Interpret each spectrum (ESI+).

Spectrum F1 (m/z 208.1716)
193.0586: 6
167.0681: 5
156.9738: 6
149.0928: 6
140.9804: 6
135.0796: 14 C9H11O+ (loss of C4H11N)
133.8994: 4
133.0761: 4
123.0797: 9 C8H11O+ (loss of C5H11N)
121.0659: 10 C8H9O+ (loss of C5H13N)
115.0537: 5
108.0566: 10
106.0699: 11
105.0700: 100 C8H9+ (loss of C5H13NO)
105.0305: 6
104.0626: 6
104.0509: 6 C7H6N+ (loss of C6H16O)
103.0537: 35 C8H7+ (loss of C5H15NO)
99.9751: 4
91.8660: 5
91.0589: 6
89.9701: 7
84.9726: 5
78.0664: 5
61.0273: 5
Call: The ion is C13H22NO+. Confidence 0.97. Observed at 222 s.

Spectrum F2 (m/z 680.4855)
678.4451: 3
665.4447: 2
664.4492: 8 C41H63NO4P+ (loss of CH4)
663.4507: 18 C42H64O4P+ (loss of NH3)
609.3892: 5
608.3886: 19 C37H55NO4P+ (loss of C5H12)
607.3897: 44 C38H56O4P+ (loss of C4H11N)
553.3377: 4 C34H50O4P+ (loss of C8H17N)
552.3264: 22 C33H47NO4P+ (loss of C9H20)
551.3267: 64 C34H48O4P+ (loss of C8H19N)
498.2649: 2
497.2721: 11
496.2669: 28
495.2634: 100 C30H40O4P+ (loss of C12H27N)
494.9978: 2
441.2090: 3
440.2043: 25
439.2020: 74 C26H32O4P+
385.1452: 2
384.1418: 18
383.1390: 36 C22H24O4P+
363.1727: 3
357.9515: 2
328.0822: 4
327.0785: 14
307.1097: 6
251.0456: 4
147.1174: 3
Call: The ion is C42H67NO4P+. Confidence 0.94. Observed at 479 s.

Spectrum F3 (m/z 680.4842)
677.4614: 4
677.4301: 3
664.4523: 6
663.4504: 15 C42H64O4P+ (loss of NH3)
609.3887: 7
608.3912: 23 C37H55NO4P+ (loss of C5H12)
607.4773: 3
607.3914: 49 C38H56O4P+ (loss of C4H11N)
568.3264: 3
554.3379: 4
553.3341: 6
552.3334: 42
551.3271: 84 C34H48O4P+ (loss of C8H19N)
547.7250: 3
497.2717: 4
496.2665: 36
495.2646: 100 C30H40O4P+ (loss of C12H27N)
495.1094: 3
449.9628: 3
441.1968: 5
440.2030: 23
439.9459: 4
439.2018: 71 C26H32O4P+
438.7986: 3
405.4418: 3
385.1441: 5
384.2693: 3
384.1449: 20
383.1413: 43 C22H24O4P+
369.1352: 3
363.1618: 4
328.0841: 4
327.0804: 8
307.1093: 5
193.0118: 3
147.1154: 3
Call: The ion is C42H67NO4P+. Class: Organic phosphoric acids and derivatives. Confidence 0.94. Observed at 464 s.

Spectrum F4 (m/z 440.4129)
440.4112: 19 C27H54NO3+ precursor
416.9151: 4
384.3322: 4
366.3360: 13 C23H44NO2+ (loss of C4H10O)
353.0287: 4
341.3269: 32
341.1610: 5
340.3190: 91 C21H42NO2+ (loss of C6H12O)
339.2289: 4
326.3188: 4
319.2496: 4
301.2995: 4
300.2914: 20 C18H38NO2+ (loss of C9H16O)
284.9237: 4
284.2648: 24
283.2625: 100 C18H35O2+ (loss of C9H19NO)
282.0385: 5
281.9215: 5
279.8767: 4
267.2076: 5
245.1593: 4
230.1208: 4
208.1458: 4
206.2378: 4
199.1260: 4
187.0255: 4
154.1218: 4 C9H16NO+
123.1169: 4
119.0858: 6 C9H11+
109.1021: 4
102.0923: 27 C5H12NO+
98.0680: 4
95.0833: 5
66.9875: 4
Call: Ion C27H54NO3+, likely [M+H]+ of C27H53NO3; structure open. Class: Fatty Acyls. Confidence 0.93. Observed at 358 s.
Ranked candidates for C27H53NO3 [M+H]+: CCCCCCCCCCCCCCCC(=O)OCCN1C(C)(C)CC(O)CC1(C)C (in silico) 0.21 | not listed 0.79

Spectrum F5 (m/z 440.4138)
440.4099: 6 C27H54NO3+ precursor
384.3453: 6 C23H46NO3+ (loss of C4H8)
342.3271: 6
341.3250: 23
340.3198: 100 C21H42NO2+ (loss of C6H12O)
340.1788: 4
338.7597: 4
326.2990: 4
317.1583: 4
301.2878: 6
300.2893: 10 C18H38NO2+ (loss of C9H16O)
292.9242: 3
284.2628: 23
283.2619: 79 C18H35O2+ (loss of C9H19NO)
276.9773: 4
272.2566: 4
262.2916: 4
261.0392: 3
260.7563: 4
258.1372: 4
242.2505: 5
224.9868: 3
220.0820: 4
184.1714: 4
153.0956: 4
137.1361: 4
134.0883: 3
128.0977: 4
124.1223: 4
124.1101: 4
121.0279: 4
103.0965: 6
102.0916: 43 C5H12NO+
89.0399: 4 C7H5+
87.8831: 4
44.9539: 3
Call: Ion C27H54NO3+, likely [M+H]+ of C27H53NO3; structure open. Class: Fatty Acyls. Confidence 0.93. Observed at 360 s.
Ranked candidates for C27H53NO3 [M+H]+: CCCCCCCCCCCCCCCC(=O)OCCN1C(C)(C)CC(O)CC1(C)C (in silico) 0.21 | not listed 0.79

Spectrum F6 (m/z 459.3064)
349.1756: 2
348.1805: 12
347.1764: 48 C20H28O3P+ (loss of C8H16)
292.1172: 10
291.1141: 64 C16H20O3P+ (loss of C12H24)
237.0545: 2
236.0559: 18
235.0516: 100
159.0203: 6 C6H8O3P+
148.1194: 2
147.1168: 9 C11H15+
141.0097: 9
95.0490: 6
91.0546: 3
Call: Ion C28H44O3P+, likely [M+H]+ of C28H43O3P; structure open. Class: Benzene and substituted derivatives. Confidence 0.90. Observed at 485 s.
Ranked candidates for C28H43O3P [M+H]+: bis(2,4-ditert-butylphenyl) hydrogen phosphite, CC(C)(C)c1ccc(OP(O)Oc2ccc(C(C)(C)C)cc2C(C)(C)C)c(C(C)(C)C)c1 0.49 | bis(3,5-ditert-butylphenyl) hydrogen phosphite, CC(C)(C)c1cc(OP(O)Oc2cc(C(C)(C)C)cc(C(C)(C)C)c2)cc(C(C)(C)C)c1 0.03 | bis(3,4-ditert-butylphenyl) hydrogen phosphite, CC(C)(C)c1ccc(OP(O)Oc2ccc(C(C)(C)C)c(C(C)(C)C)c2)cc1C(C)(C)C 0.03 | not listed 0.45

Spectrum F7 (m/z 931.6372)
467.3112: 4
466.3126: 10
449.3117: 4
448.3000: 14
432.3019: 4
431.2965: 19
430.2943: 59 C26H40NO4+
429.2609: 3
414.2882: 4
413.2859: 24
412.2840: 100 C26H38NO3+
339.2539: 5
338.2545: 7
337.2505: 27
332.2251: 3
319.2384: 15
302.1795: 3
296.2465: 3
295.2491: 4
295.2164: 3
278.1872: 3
241.1587: 3
227.1825: 4
227.1444: 8 C16H19O+
225.1656: 3
224.1275: 3
223.1447: 5 C12H19N2O2+
214.1659: 3
213.1628: 4
209.1348: 5
199.1436: 7 C10H19N2O2+
185.0894: 3
159.1204: 5
158.0818: 6 C7H12NO3+
156.0622: 3
109.1037: 3
Call: The ion is C52H87N2O12+. Class: Steroids and steroid derivatives. Confidence 1.00. Observed at 264 s.
Ranked candidates for C26H43NO6 [2M+H]+: glycocholic acid, CC(CCC(=O)NCC(=O)O)C1CCC2C3C(O)CC4CC(O)CCC4(C)C3CC(O)C12C 0.30 | not listed 0.70

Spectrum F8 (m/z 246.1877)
246.1856: 94 C16H24NO+ precursor
233.2108: 2
232.2661: 2
232.1625: 4
231.1604: 51
230.1535: 100 C15H20NO+ (loss of CH4)
229.8787: 2
221.1035: 5
218.8733: 2
217.1430: 2
216.1366: 21 C14H18NO+ (loss of C2H6)
215.1311: 15
214.1225: 10
207.0894: 3
205.1084: 2
201.9105: 2
201.2578: 2
200.1073: 5
198.2479: 2
196.1295: 2
189.1123: 2
186.0966: 3
181.0399: 2
174.1291: 3
169.2051: 2
162.0869: 2
161.0699: 2
160.0737: 2
148.0187: 2
146.0254: 3
133.1038: 2
133.0838: 2
130.0651: 2
127.0548: 2
68.9120: 2
46.9780: 2
Call: Ion C16H24NO+, likely [M+H]+ of C16H23NO; structure open. Confidence 0.91. Observed at 388 s.
Ranked candidates for C16H23NO [M+H]+: 5,7-ditert-butyl-2-methyl-1,3-benzoxazole, Cc1nc2cc(C(C)(C)C)cc(C(C)(C)C)c2o1 0.33 | 6,8-ditert-butyl-2H-pyrano[2,3-c]pyridine, CC(C)(C)c1cc2c(c(C(C)(C)C)n1)OCC=C2 0.04 | not listed 0.63

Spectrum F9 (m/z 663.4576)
661.4903: 52
615.4055: 10
608.4122: 11
607.3780: 21
553.3538: 9
553.3192: 11
552.3288: 34
551.3295: 77 C34H48O4P+ (loss of C8H16)
533.4172: 9 C40H53+ (loss of C2H11O4P)
519.2628: 13
497.2680: 13
496.2665: 32
495.2614: 100 C30H40O4P+ (loss of C12H24)
474.1019: 8
441.2154: 20 C26H34O4P+
440.2064: 32
439.1999: 58 C26H32O4P+
409.2457: 8 C23H38O4P+
404.1723: 8
386.1520: 8
384.1393: 20
383.1374: 47 C22H24O4P+
363.1689: 8
356.1844: 10
327.0774: 19
320.8698: 10
311.2985: 9
307.1034: 25
283.2598: 8
280.2165: 9
278.0750: 9
229.1526: 8
225.1989: 8
189.8971: 10
142.1835: 8
132.0954: 9
Call: The ion is C42H64O4P+. Class: Organic phosphoric acids and derivatives. Confidence 0.93. Observed at 453 s.
Ranked candidates for C42H63O4P [M+H]+: Tris(2,4-di-tert-butylphenyl)phosphate, CC(C)(C)c1ccc(OP(=O)(Oc2ccc(C(C)(C)C)cc2C(C)(C)C)Oc2ccc(C(C)(C)C)cc2C(C)(C)C)c(C(C)(C)C)c1 0.43 | not listed 0.57

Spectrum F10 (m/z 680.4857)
677.4514: 7
664.4592: 12
663.4492: 11 C42H64O4P+ (loss of NH3)
640.4514: 7 C39H63NO4P+ (loss of C3H4)
631.4041: 6
609.3898: 11
608.3915: 28
607.3898: 77 C38H56O4P+ (loss of C4H11N)
573.7249: 6
553.3387: 11 C34H50O4P+ (loss of C8H17N)
552.3278: 35 C33H47NO4P+ (loss of C9H20)
551.3277: 92 C34H48O4P+ (loss of C8H19N)
546.7198: 7
519.2539: 7
511.9689: 7
497.2696: 13
496.7178: 6
496.2697: 27
495.4376: 5
495.2668: 100 C30H40O4P+ (loss of C12H27N)
464.8781: 5
441.2243: 6
441.1856: 7
440.2054: 33
439.2045: 76 C26H32O4P+
439.0533: 6
386.7080: 6
386.1446: 6
384.1410: 24
383.1404: 34 C22H24O4P+
342.8350: 6
327.0796: 13
316.1814: 5
307.1077: 15
251.0503: 7
95.0795: 7
Call: The ion is C42H67NO4P+. Class: Organic phosphoric acids and derivatives. Confidence 0.94. Observed at 457 s.

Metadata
Instrument: maXis
Preparation in this study: Stock compounds (10 mM DMSO) pooled per row into methanol, diluted to 10 µM; Kinetex C18 column, 7 min water-acetonitrile gradient with 0.1% formic acid; Bruker maXis qTOF, positive ESI, data-dependent MS/MS.
Run type: standard
Extract: methanol
Dose: 10 µM
Project: NIH Pharmacologically Active Library
MassIVE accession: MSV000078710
